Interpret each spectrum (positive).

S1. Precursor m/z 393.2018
main peaks [10-100%]	102.055 [C4H8NO2+] 107.047 [C7H7O+] 130.085 [C6H12NO2+] 150.089 [C9H12NO+] 176.106 213.121 [C10H17N2O3+] 250.142 [C14H20NO3+] 319.161 [C17H23N2O4+ (loss of C3H6O2)]
other peaks [0-10%]	131.087 133.064 [C9H9O+] 135.086 139.004 177.115 194.052 237.106 251.144 269.110 [C12H17N2O5+] 391.193
Assignment: Likely formula C20H28N2O6 ([M+H]+, ion C20H29N2O6+). Likely class: Carboxylic acids and derivatives. Retention time: 228 s.

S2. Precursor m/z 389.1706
main peaks [10-100%]	210.075 [C10H12NO4+] 253.096 [C15H13N2O2+] 254.100 271.106 [C15H15N2O3+]
other peaks [0-10%]	209.108 225.098 226.106 255.116 285.118
Assignment: Likely formula C20H24N2O6 ([M+H]+, ion C20H25N2O6+). Retention time: 252 s.
Structure candidates for C20H24N2O6 [M+H]+, most likely first: Nisoldipine, COC(=O)C1=C(C)NC(C)=C(C(=O)OCC(C)C)C1c1ccccc1[N+](=O)[O-], p=10%; COC(=O)C1=C(C)N(C)C(C)=C(C(=O)OC(C)C)C1c1ccccc1[N+](=O)[O-], p=8%; not listed, p=82%

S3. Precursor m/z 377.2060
main peaks [10-100%]	117.069 [C9H9+] 130.084 [C6H12NO2+] 134.094 [C9H12N+] 160.110 [C11H14N+] 234.148 235.149 303.167 [C17H23N2O3+ from *C(CCc1ccccc1)NC(C)C(=O)N1CCCC1C(=O)O]
other peaks [0-10%]	91.052 [C7H7+ benzyl/tropylium] 102.053 [C4H8NO2+] 116.068 123.077 125.059 139.005 161.115 206.117 304.173
Assignment: Neutral formula C20H28N2O5 ([M+H]+); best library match Enalapril, SMILES OC(=O)C1CCCN1C(=O)C(C)NC(CCc1ccccc1)C(=O)OCC. Class: Carboxylic acids and derivatives. Retention time: 253 s.

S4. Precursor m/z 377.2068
main peaks [10-100%]	117.069 [C9H9+] 130.085 [C6H12NO2+] 134.095 [C9H12N+] 160.111 [C11H14N+] 234.147 [C14H20NO2+ from *C(C)NC(CCc1ccccc1)C(=O)OCC] 235.151 303.170
other peaks [0-10%]	91.053 [C7H7+ benzyl/tropylium] 102.055 116.070 [C5H10NO2+ from *N1CCCC1C(=O)O] 118.072 161.114 232.134 304.171 377.206 [precursor]
Assignment: [M+H]+ of Enalapril (C20H28N2O5); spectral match. C1CCC(C(=O)O)N1C(=O)C(C)NC(CCc1ccccc1)C(=O)OCC. Retention time: 255 s.

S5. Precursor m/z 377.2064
main peaks [10-100%]	117.068 [C9H9+] 130.085 [C6H12NO2+] 134.095 [C9H12N+] 160.111 [C11H14N+] 234.148 235.151 303.169
other peaks [0-10%]	91.053 [C7H7+ benzyl/tropylium] 102.053 [C4H8NO2+] 161.115 206.117 304.172 377.206 [precursor]
Assignment: Neutral formula C20H28N2O5 ([M+H]+); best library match Enalapril, SMILES CCOC(=O)C(CCc1ccccc1)NC(C)C(=O)N1CCCC1C(=O)O. Retention time: 258 s.

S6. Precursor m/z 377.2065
main peaks [10-100%]	117.069 [C9H9+] 130.085 [C6H12NO2+] 134.095 [C9H12N+] 160.111 [C11H14N+] 234.148 235.151 303.169
other peaks [0-10%]	91.053 [C7H7+ benzyl/tropylium] 102.053 [C4H8NO2+] 161.114 304.173
Assignment: Enalapril, C20H28N2O5, [M+H]+, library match (level 2). SMILES CCOC(=O)C(CCc1ccccc1)NC(C)C(=O)N1CCCC1C(=O)O. (Organic acids and derivatives > Carboxylic acids and derivatives). Retention time: 260 s.

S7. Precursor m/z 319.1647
main peaks [10-100%]	134.059 [C8H8NO+] 148.074 [C9H10NO+] 149.079 166.085 [C9H12NO2+] 176.069 [C10H10NO2+] 190.085 194.080 [C10H12NO3+] 230.114 258.111 [C15H16NO3+ (loss of C2H7NO)]
other peaks [0-10%]	106.065 [C7H8N+] 123.080 124.075 [C7H10NO+] 125.059 [C7H9O2+] 164.070 195.084 216.101 [C13H14NO2+] 231.145 259.138
Assignment: Likely formula C17H22N2O4 ([M+H]+, ion C17H23N2O4+). Retention time: 261 s.

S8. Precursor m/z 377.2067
main peaks [10-100%]	117.068 [C9H9+] 130.085 [C6H12NO2+] 134.095 [C9H12N+] 160.111 [C11H14N+] 234.148 235.151 303.169
other peaks [0-10%]	91.053 [C7H7+ benzyl/tropylium] 102.053 [C4H8NO2+] 161.115 206.117 304.173 377.206 [precursor]
Assignment: [M+H]+, C20H28N2O5, CCOC(=O)C(CCc1ccccc1)NC(C)C(=O)N1CCCC1C(=O)O, Enalapril [level 2]. Retention time: 266 s.

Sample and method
Organism listed for the study: Homo sapiens
Acquired on: maXis
Study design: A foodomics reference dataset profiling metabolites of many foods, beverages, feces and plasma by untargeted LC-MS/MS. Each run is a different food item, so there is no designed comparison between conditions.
Extract: ethanol
Method: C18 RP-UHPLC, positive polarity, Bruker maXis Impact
Data set: CIAO C18-LC-MS/MS Positive Polarity
Keywords: fecal, plasma, food
Repository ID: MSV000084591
